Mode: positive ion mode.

add_spectrum(title=1, precursor=579.2449, precursor_charge="1+", Mz=[301.1180,215.1413,129.1031,279.1320,302.1145,217.0741,348.1939,204.0605,261.1429,143.1213,260.9952,293.1591,267.1404,350.1989,186.1279,469.2368,87.0547,312.1575,265.1675,347.0935,351.1124,534.2190,116.0745,147.0752,173.9241,343.2377,394.0641,495.3195], rel=[10000,4358,4290,3799,3008,2542,2494,2122,2051,1818,1748,1725,1655,1655,1632,1609,1584,1538,1515,1515,1515,1515,1492,1492,1492,1492,1492,1492], annotation=["","C15H19O+","C6H13N2O+","","","C15H9N2+","","C12H8F2N+","","C9H16F+","","","","","","","C3H7N2O+","","","","","C32H31F3NO3+ loss of CH3NO","","C5H11N2O3+","","","C22H11F3NO3+ loss of C11H23NO",""])
ID: Formula only (level 4): C33H33F3N2O4, [M+H]+. It comes off at 2.1 min.

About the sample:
Study organism: Homo sapiens
Instrument: maXis
Preparation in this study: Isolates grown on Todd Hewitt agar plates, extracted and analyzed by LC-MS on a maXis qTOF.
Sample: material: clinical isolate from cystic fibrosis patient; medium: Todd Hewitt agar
Title: CF Strains Todd Hewitt Agar
